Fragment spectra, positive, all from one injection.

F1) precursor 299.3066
LARGE at m/z 268.2645 [C17H34NO+], 282.2802 [C18H36NO+], 299.3067 [precursor].
What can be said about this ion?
Likely formula C18H38N2O ([M+H]+, ion C18H39N2O+). (p = 1.00). Elutes at 433 s.
Possible structures for C18H38N2O [M+H]+ (probability): 0.39 N-[3-(methylamino)propyl]tetradecanamide, CCCCCCCCCCCCCC(=O)NCCCNC; 0.61 other

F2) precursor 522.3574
LARGE at m/z 104.1073 [C5H14NO+], 184.0740 [C5H15NO4P+], 522.3574 [precursor].
SMALL at m/z 258.1111, 339.2905, 504.3465 [C26H51NO6P+].
What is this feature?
[M+H]+ of LPC 18:1, C26H52NO7P (rule-based lipid annotation). Elutes at 476 s.

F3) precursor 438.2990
LARGE at m/z 266.2853 [C18H36N+], 284.2959 [C18H38NO+], 420.2890 [C21H43NO5P+], 438.2995 [precursor].
SMALL at m/z 155.0110 [C3H8O5P+], 364.2624 [C18H39NO4P+].
What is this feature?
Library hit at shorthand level: LPE O-16:1 | C21H44NO6P | [M+H]+. Compound class: ether lysophosphatidylethanolamine. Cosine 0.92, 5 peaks. Elutes at 511 s.

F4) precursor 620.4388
LARGE at m/z 121.0651 [C8H9O+], 133.0863 [C6H13O3+], 165.0915 [C10H13O2+], 177.1129 [C8H17O4+], 233.1907 [C16H25O+], 277.2170 [C18H29O2+].
SMALL at m/z 131.0705 [C6H11O3+], 147.0809 [C10H11O+], 175.0978 [C8H15O4+], 191.1077 [C12H15O2+], 193.1232, 209.1178 [C12H17O3+], 211.1326 [C12H19O3+], 221.1393 [C10H21O5+], 259.2064 [C18H27O+], 321.2435 [C20H33O3+], 491.2840, 603.4086.
Which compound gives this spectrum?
Likely formula C32H58O10 ([M+NH4]+, ion C32H62NO10+). Class: Benzene and substituted derivatives. (p = 1.00). Elutes at 352 s.
Possible structures for C32H58O10 [M+NH4]+ (probability): 0.44 Igepal CA, CC(C)(C)CC(C)(C)c1ccc(OCCOCCOCCOCCOCCOCCOCCOCCOCCO)cc1; 0.14 CCCCCCCCc1ccc(OCCOCCOCCOCCOCCOCCOCCOCCOCCO)cc1; 0.42 other

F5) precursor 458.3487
LARGE at m/z 121.0651 [C8H9O+], 133.0863, 165.0913 [C10H13O2+], 177.1133, 209.1177 [C12H17O3+], 247.2064 [C17H27O+], 291.2324, 315.1810 [C16H27O6+].
SMALL at m/z 147.0812 [C10H11O+], 159.0056, 216.8204, 227.1284 [C12H19O4+], 244.1548 [C12H22NO4+], 271.1567, 279.2825, 335.2617, 385.0538, 441.3270.
Identity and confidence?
Likely formula C25H44O6 ([M+NH4]+, ion C25H48NO6+). Class: Benzene and substituted derivatives. (p = 0.99). Elutes at 446 s.
Possible structures for C25H44O6 [M+NH4]+ (probability): 0.43 CCCCCCC(C)(C)c1ccc(OCCOCCOCCOCCOCCO)cc1; 0.11 CCCCCCCCCc1ccc(OCCOCCOCCOCCOCCO)cc1; 0.04 CCCCCC(C)(CC)c1ccc(OCCOCCOCCOCCOCCO)cc1; 0.04 CCC(C)CCC(CC)c1ccc(OCCOCCOCCOCCOCCO)cc1; 0.38 other

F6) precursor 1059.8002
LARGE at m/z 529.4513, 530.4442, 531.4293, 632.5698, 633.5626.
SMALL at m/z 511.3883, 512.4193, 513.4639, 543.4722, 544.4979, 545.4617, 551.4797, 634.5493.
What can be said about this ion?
Unassigned. Elutes at 477 s.

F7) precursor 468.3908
LARGE at m/z 133.0863, 177.1125, 283.1761 [C12H27O7+].
SMALL at m/z 97.1011 [C7H13+], 99.1170 [C7H15+], 104.1073, 113.1326 [C8H17+], 169.1955 [C12H25+], 195.1234 [C8H19O5+], 213.2206, 239.1487 [C10H23O6+], 257.2481 [C16H33O2+], 451.3640 [C24H51O7+].
Identity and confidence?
Likely formula C24H50O7 ([M+NH4]+, ion C24H54NO7+). Class: Organooxygen compounds. (p = 1.00). Elutes at 455 s.
Possible structures for C24H50O7 [M+NH4]+ (probability): 0.55 Hexaethylene glycol monododecyl ether, CCCCCCCCCCCCOCCOCCOCCOCCOCCOCCO; 0.45 other

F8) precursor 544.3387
LARGE at m/z 146.9822 [C2H5NaO4P+], 339.2903 [C21H39O3+], 485.2651 [C23H43NaO7P+], 544.3387 [precursor].
SMALL at m/z 104.1074 [C5H14NO+], 215.1286 [C11H19O4+], 216.1312, 283.2643, 284.2670, 361.2720 [C21H38NaO3+].
What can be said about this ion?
Likely formula C26H52NO7P ([M+Na]+, ion C26H52NNaO7P+). Class: Glycerophospholipids. (p = 0.99). Elutes at 462 s.

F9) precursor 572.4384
LARGE at m/z 133.0863 [C6H13O3+], 177.1126 [C8H17O4+].
SMALL at m/z 99.1172, 117.0913 [C6H13O2+], 131.0712, 135.1029, 141.1645 [C10H21+], 185.1905 [C12H25O+], 221.1394 [C10H21O5+], 229.2180, 273.2438.
Annotation?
Likely formula C28H58O10 ([M+NH4]+, ion C28H62NO10+). Class: Organooxygen compounds. (p = 0.98). Elutes at 353 s.
Possible structures for C28H58O10 [M+NH4]+ (probability): 0.50 CCCCCCCCCCOCCOCCOCCOCCOCCOCCOCCOCCOCCO; 0.05 CC(C)CCCCCCCOCCOCCOCCOCCOCCOCCOCCOCCOCCO; 0.45 other

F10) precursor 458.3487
LARGE at m/z 121.0651 [C8H9O+], 133.0863, 165.0914 [C10H13O2+], 209.1172 [C12H17O3+], 247.2057 [C17H27O+], 291.2323, 315.1803 [C16H27O6+].
SMALL at m/z 91.1065, 147.0804 [C10H11O+], 177.1121, 184.8993, 201.8125, 221.1559, 227.1286 [C12H19O4+], 228.2729, 252.9202, 325.7019, 454.4034.
Best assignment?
Likely formula C25H44O6 ([M+NH4]+, ion C25H48NO6+). Class: Benzene and substituted derivatives. (p = 0.98). Elutes at 396 s.
Possible structures for C25H44O6 [M+NH4]+ (probability): 0.43 CCCCCCC(C)(C)c1ccc(OCCOCCOCCOCCOCCO)cc1; 0.11 CCCCCCCCCc1ccc(OCCOCCOCCOCCOCCO)cc1; 0.04 CCCCCC(C)(CC)c1ccc(OCCOCCOCCOCCOCCO)cc1; 0.04 CCC(C)CCC(CC)c1ccc(OCCOCCOCCOCCOCCO)cc1; 0.38 other

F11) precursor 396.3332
LARGE at m/z 133.0863 [C6H13O3+], 177.1123 [C8H17O4+], 239.1506 [C10H23O6+].
SMALL at m/z 117.0913, 151.0969 [C6H15O4+], 185.1909 [C12H25O+], 193.0854, 195.1230 [C8H19O5+], 224.2374, 229.2167, 232.9608, 260.1121, 268.1888, 360.0519, 379.3051 [C20H43O6+].
What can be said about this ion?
Likely formula C20H42O6 ([M+NH4]+, ion C20H46NO6+). Class: Organooxygen compounds. (p = 0.98). Elutes at 379 s.
Possible structures for C20H42O6 [M+NH4]+ (probability): 0.46 2-[2-[2-[2-(2-decoxyethoxy)ethoxy]ethoxy]ethoxy]ethanol, CCCCCCCCCCOCCOCCOCCOCCOCCO; 0.05 CCCCCC(C)CCCOCCOCCOCCOCCOCCO; 0.05 CCCCCCC(C)CCOCCOCCOCCOCCOCCO; 0.04 CC(C)CCCCCCCOCCOCCOCCOCCOCCO; 0.03 CCCCCCCC(C)COCCOCCOCCOCCOCCO; 0.37 other

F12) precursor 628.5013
LARGE at m/z 133.0864 [C6H13O3+], 177.1129 [C8H17O4+].
SMALL at m/z 97.1016 [C7H13+], 111.1168, 112.9822, 113.1326 [C8H17+], 117.0911 [C6H13O2+], 178.8366, 221.1391 [C10H21O5+], 317.3152, 328.9102, 332.7053, 340.0968, 384.2617, 525.2285, 584.2495, 613.2203.
What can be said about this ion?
Likely formula C32H66O10 ([M+NH4]+, ion C32H70NO10+). Class: Organooxygen compounds. (p = 0.94). Elutes at 520 s.
Possible structures for C32H66O10 [M+NH4]+ (probability): 0.48 CCCCCCCCCCCCCCOCCOCCOCCOCCOCCOCCOCCOCCOCCO; 0.52 other

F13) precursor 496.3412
LARGE at m/z 104.1074 [C5H14NO+], 184.0741 [C5H15NO4P+], 496.3417 [precursor].
SMALL at m/z 258.1111, 313.2748, 478.3310 [C24H49NO6P+].
Which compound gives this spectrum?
LPC 16:0, C24H50NO7P, [M+H]+; lysophosphatidylcholine by its class-specific fragments. Branching and the place of the chain on the backbone are not determined. Elutes at 459 s.

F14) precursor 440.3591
LARGE at m/z 133.0862 [C6H13O3+], 177.1125 [C8H17O4+], 283.1757 [C12H27O7+].
SMALL at m/z 99.1170 [C7H15+], 117.0911 [C6H13O2+], 141.1641 [C10H21+], 185.1905 [C12H25O+], 195.1236 [C8H19O5+], 221.1386, 229.2167 [C14H29O2+], 239.1498 [C10H23O6+], 273.2422, 379.3063, 423.3318 [C22H47O7+].
Annotation?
Likely formula C22H46O7 ([M+NH4]+, ion C22H50NO7+). Class: Organooxygen compounds. (p = 1.00). Elutes at 372 s.
Possible structures for C22H46O7 [M+NH4]+ (probability): 0.48 CCCCCCCCCCOCCOCCOCCOCCOCCOCCO; 0.05 CC(C)CCCCCCCOCCOCCOCCOCCOCCOCCO; 0.47 other

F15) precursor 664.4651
LARGE at m/z 133.0862 [C6H13O3+], 165.0913 [C10H13O2+], 177.1126 [C8H17O4+], 233.1907 [C16H25O+], 277.2169 [C18H29O2+].
SMALL at m/z 121.0649 [C8H9O+], 131.0707 [C6H11O3+], 147.0805 [C10H11O+], 149.0966 [C10H13O+], 175.0973, 193.1235, 209.1172 [C12H17O3+], 221.1379, 259.2058 [C18H27O+], 321.2426 [C20H33O3+].
Identity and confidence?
Likely formula C34H62O11 ([M+NH4]+, ion C34H66NO11+). Class: Benzene and substituted derivatives. (p = 0.97). Elutes at 345 s.
Possible structures for C34H62O11 [M+NH4]+ (probability): 0.47 Oxtoxynol-10, CC(C)(C)CC(C)(C)c1ccc(OCCOCCOCCOCCOCCOCCOCCOCCOCCOCCO)cc1; 0.09 CCCCCCCCc1ccc(OCCOCCOCCOCCOCCOCCOCCOCCOCCOCCO)cc1; 0.03 CCCCCC(C)(C)c1ccc(OCCOCCOCCOCCOCCOCCOCCOCCOCCOCCO)cc1; 0.41 other

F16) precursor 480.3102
LARGE at m/z 104.1074 [C5H14NO+], 181.0267 [C5H10O5P+], 184.0741 [C5H15NO4P+], 240.1005 [C8H19NO5P+], 339.2906 [C21H39O3+].
SMALL at m/z 125.0002 [C2H6O4P+], 155.0108 [C3H8O5P+], 308.2964 [C20H38NO+].
Identity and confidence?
Composition C23H47NO7P+; not identified further. Class: Glycerophospholipids. (p = 1.00). Elutes at 490 s.

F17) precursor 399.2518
LARGE at m/z 101.0965 [C6H13O+], 143.0110 [C2H8O5P+], 199.0738 [C6H16O5P+], 299.1632 [C12H28O6P+].
SMALL at m/z 98.9846 [H4O4P+], 125.0008 [C2H6O4P+], 225.0895 [C8H18O5P+], 243.0997 [C8H20O6P+].
What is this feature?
[M+H]+ of C18H39O7P. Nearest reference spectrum Tri(butoxyethyl)phosphate, O(CCCC)CCOP(=O)(OCCOCCCC)OCCOCCCC; the fit is partial, so an isomer is as likely. Class: Organic phosphoric acids and derivatives. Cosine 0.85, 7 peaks. Elutes at 362 s.

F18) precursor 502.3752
LARGE at m/z 121.0654 [C8H9O+], 133.0866, 165.0918 [C10H13O2+], 177.1131, 209.1184 [C12H17O3+], 247.2070 [C17H27O+], 291.2333, 359.2081 [C18H31O7+].
SMALL at m/z 147.0810 [C10H11O+], 149.0969 [C10H13O+], 191.1076 [C12H15O2+], 264.2679, 271.1545 [C14H23O5+], 273.2220 [C19H29O+], 315.1812 [C16H27O6+], 335.2602, 485.3494 [C27H49O7+].
Which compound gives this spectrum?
Composition C27H52NO7+; not identified further. Class: Benzene and substituted derivatives. (p = 1.00). Elutes at 449 s.

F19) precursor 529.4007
LARGE at m/z 104.1073 [C5H14NO+], 184.0740 [C9H12O4+•], 529.4013 [precursor].
SMALL at m/z 258.1111, 346.3345, 511.3904 [C32H51N2O3+].
Annotation?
Formula only (level 4): ion C32H53N2O4+; adduct uncertain. Elutes at 490 s.

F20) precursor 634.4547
LARGE at m/z 121.0652 [C8H9O+], 133.0864 [C6H13O3+], 165.0919 [C10H13O2+], 177.1135 [C8H17O4+], 247.2067 [C17H27O+], 291.2325 [C19H31O2+].
SMALL at m/z 147.0816 [C10H11O+], 149.0977, 187.0234 [C7H7O6+], 211.1340 [C12H19O3+], 221.1383 [C10H21O5+], 224.0789, 240.9571, 252.8266, 335.2596 [C21H35O3+], 407.3752, 529.9688, 552.4387.
Annotation?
Nonoxynol-9, CCCCCCCCCc1ccc(OCCOCCOCCOCCOCCOCCOCCOCCOCCO)cc1 or a close isomer (C33H60O10, [M+NH4]+). Class: Phenol ethers. (p = 0.98). Elutes at 347 s.
Possible structures for C33H60O10 [M+NH4]+ (probability): 0.37 Nonoxynol-9, CCCCCCCCCc1ccc(OCCOCCOCCOCCOCCOCCOCCOCCOCCO)cc1; 0.06 CCC(C)CC(C)(CC)c1ccc(OCCOCCOCCOCCOCCOCCOCCOCCOCCO)cc1; 0.05 CCC(C)CCC(CC)c1ccc(OCCOCCOCCOCCOCCOCCOCCOCCOCCO)cc1; 0.04 CCCCCCC(C)(C)c1ccc(OCCOCCOCCOCCOCCOCCOCCOCCOCCO)cc1; 0.48 other

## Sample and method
Sample origin: Homo sapiens
Instrument: LTQ Orbitrap Velos
Study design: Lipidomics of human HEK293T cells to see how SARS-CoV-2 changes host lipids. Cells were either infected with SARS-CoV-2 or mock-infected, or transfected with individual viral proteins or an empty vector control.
Time: 48 h
Strain: HEK293T
Material: cells
Project: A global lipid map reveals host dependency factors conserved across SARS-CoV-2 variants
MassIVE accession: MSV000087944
